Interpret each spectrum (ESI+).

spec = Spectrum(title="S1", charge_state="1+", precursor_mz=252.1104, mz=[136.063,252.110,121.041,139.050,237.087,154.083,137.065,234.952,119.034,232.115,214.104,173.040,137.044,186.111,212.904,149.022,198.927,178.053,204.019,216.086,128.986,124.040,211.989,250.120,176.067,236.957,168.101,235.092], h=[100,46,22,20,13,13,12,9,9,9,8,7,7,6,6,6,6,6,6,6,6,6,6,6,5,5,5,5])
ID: Likely formula C10H13N5O3 ([M+H]+, ion C10H14N5O3+). Estimated probability 0.90. RT 0.5 min.
Possible structures for C10H13N5O3 [M+H]+ (probability): cordycepin, Nc1ncnc2c1ncn2C1OC(CO)CC1O 8%; 5'-deoxyadenosine, CC1OC(n2cnc3c(N)ncnc32)C(O)C1O 4%; Oxetanocin A, Nc1ncnc2c1ncn2C1OC(CO)C1CO 4%; none of these 84%
Peaks: m/z 252.110 precursor; m/z 216.086 C10H10N5O+ (2 H2O lost); m/z 139.050 C6H7N2O2+ (C4H7N3O lost); m/z 136.063 C5H6N5+ (C5H8O3 lost); m/z 124.040 C6H6NO2+ (C4H8N4O lost); m/z 121.041 C6H5N2O+ (C4H9N3O2 lost); m/z 119.034 C5H3N4+ (C5H11NO3 lost)

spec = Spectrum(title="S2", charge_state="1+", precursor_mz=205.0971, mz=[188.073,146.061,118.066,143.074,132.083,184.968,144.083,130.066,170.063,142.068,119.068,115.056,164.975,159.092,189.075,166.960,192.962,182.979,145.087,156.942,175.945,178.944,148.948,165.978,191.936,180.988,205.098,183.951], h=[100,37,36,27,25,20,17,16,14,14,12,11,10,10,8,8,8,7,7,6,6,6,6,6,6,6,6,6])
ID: The ion is C11H13N2O2+. Estimated probability 1.00. RT 1.4 min.
Possible structures for C11H12N2O2 [M+H]+ (probability): Tryptophan, NC(Cc1c[nH]c2ccccc12)C(=O)O 35%; none of these 65%
Peaks: m/z 205.098 precursor; m/z 188.073 C11H10NO2+ (NH3 lost); m/z 159.092 C10H11N2+ (CH2O2 lost); m/z 146.061 C9H8NO+ (C2H5NO lost); m/z 144.083 C10H10N+ (CH3NO2 lost); m/z 130.066 C9H8N+ (C2H5NO2 lost); m/z 118.066 C8H8N+ (C3H5NO2 lost); m/z 115.056 C9H7+ (C2H6N2O2 lost)

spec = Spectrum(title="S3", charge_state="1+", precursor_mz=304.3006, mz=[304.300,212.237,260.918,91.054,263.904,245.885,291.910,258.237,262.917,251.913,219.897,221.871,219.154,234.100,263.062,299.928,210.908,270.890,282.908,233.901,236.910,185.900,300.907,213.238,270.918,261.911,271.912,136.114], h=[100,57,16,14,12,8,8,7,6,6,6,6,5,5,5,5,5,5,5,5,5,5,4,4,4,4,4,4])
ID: The ion is C21H38N+. Likely class: Benzene and substituted derivatives. Estimated probability 0.98. RT 6.6 min.
Peaks: m/z 304.300 precursor; m/z 212.237 C14H30N+ (C7H8 lost); m/z 136.114 C9H14N+ (C12H24 lost); m/z 91.054 C7H7+

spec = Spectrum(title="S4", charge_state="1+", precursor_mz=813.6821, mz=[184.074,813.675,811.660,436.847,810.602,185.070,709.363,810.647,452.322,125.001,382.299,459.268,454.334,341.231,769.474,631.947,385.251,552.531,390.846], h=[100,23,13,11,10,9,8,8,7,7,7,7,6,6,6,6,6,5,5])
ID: Lipid: SM 42:2;O2 (C47H93N2O6P, [M+H]+). Sum composition; the individual chains are not resolved. RT 10.2 min.
Peaks: m/z 125.001 C2H6O4P+

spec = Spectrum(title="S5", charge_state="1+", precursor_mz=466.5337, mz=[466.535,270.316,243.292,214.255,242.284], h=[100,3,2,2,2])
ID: The ion is C32H68N+. Likely class: Organonitrogen compounds. Estimated probability 0.98. RT 10.8 min.
Peaks: m/z 466.535 precursor; m/z 270.316 C18H40N+ (C14H28 lost); m/z 242.284 C16H36N+; m/z 214.255 C14H32N+

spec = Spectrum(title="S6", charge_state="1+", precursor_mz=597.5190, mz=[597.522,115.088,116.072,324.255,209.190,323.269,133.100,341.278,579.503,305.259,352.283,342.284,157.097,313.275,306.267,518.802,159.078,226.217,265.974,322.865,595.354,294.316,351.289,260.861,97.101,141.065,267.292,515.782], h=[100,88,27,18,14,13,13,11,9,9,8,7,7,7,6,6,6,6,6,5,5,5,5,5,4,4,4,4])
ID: Likely formula C35H68N2O5 ([M+H]+, ion C35H69N2O5+). Likely class: Carboxylic acids and derivatives. Estimated probability 0.93. RT 11.6 min.
Possible structures for C35H68N2O5 [M+H]+ (probability): CCCCCCCCCCCCCCCC(=O)OC(CCCCCCCCCCC)CC(=O)NC(CCCN)C(=O)O (in silico) 19%; CCCCCCCCCCCCCCCC(=O)OC(CCCCCC)CCCCCCC(=O)NC(CCCN)C(=O)O 4%; CCCCCCCCCCCCCCCC(=O)NCCCC(NC(=O)CC(O)CCCCCCCCCCC)C(=O)O (in silico) 3%; none of these 74%
Peaks: m/z 597.522 precursor; m/z 352.283 C21H38NO3+; m/z 341.278 C19H37N2O3+; m/z 324.255 C19H34NO3+; m/z 323.269 C19H35N2O2+; m/z 313.275 C19H37O3+; m/z 305.259 C19H33N2O+; m/z 294.316 C20H40N+; m/z 226.217 C14H28NO+; m/z 209.190 C14H25O+; m/z 159.078 C6H11N2O3+; m/z 157.097 C7H13N2O2+; m/z 141.065 C6H9N2O2+; m/z 133.100 C10H13+; m/z 116.072 C5H10NO2+; m/z 115.088 C5H11N2O+; m/z 97.101 C7H13+

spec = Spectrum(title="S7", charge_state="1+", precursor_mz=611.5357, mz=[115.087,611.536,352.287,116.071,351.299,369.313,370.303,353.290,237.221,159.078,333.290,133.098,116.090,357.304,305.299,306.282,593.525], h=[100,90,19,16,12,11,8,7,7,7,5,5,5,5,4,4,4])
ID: Likely formula C36H70N2O5 ([M+H]+, ion C36H71N2O5+). Likely class: Carboxylic acids and derivatives. Estimated probability 0.94. RT 12.2 min.
Possible structures for C36H70N2O5 [M+H]+ (probability): CCCCCCCCCCCCCC(CC(=O)NC(CCCN)C(=O)O)OC(=O)CCCCCCCCCCCC(C)C (in silico) 8%; CCCCCCCCCCCCCCC(=O)OC(CCCCCCCCCCCCC)CC(=O)NC(CCCN)C(=O)O (in silico) 3%; CC(C)CCCCCCCCCCCC(=O)OC(CCCCCCCCCCC(C)C)CC(=O)NC(CCCN)C(=O)O (in silico) 3%; none of these 86%
Peaks: m/z 611.536 precursor; m/z 593.525 C36H69N2O4+ (H2O lost); m/z 369.313 C21H41N2O3+; m/z 357.304 C21H41O4+; m/z 352.287 C21H38NO3+; m/z 351.299 C21H39N2O2+; m/z 333.290 C21H37N2O+; m/z 306.282 C20H36NO+; m/z 305.299 C20H37N2+; m/z 237.221 C16H29O+; m/z 159.078 C6H11N2O3+; m/z 133.098 C5H13N2O2+; m/z 116.071 C5H10NO2+; m/z 115.087 C5H11N2O+

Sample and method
Instrument: maXis
Method: C18 reversed-phase UPLC, maXis Q-TOF, positive ESI
Clinical group: chronic periodontitis
Time: month 3 (visit 3)
Data set: Periodontitis
MassIVE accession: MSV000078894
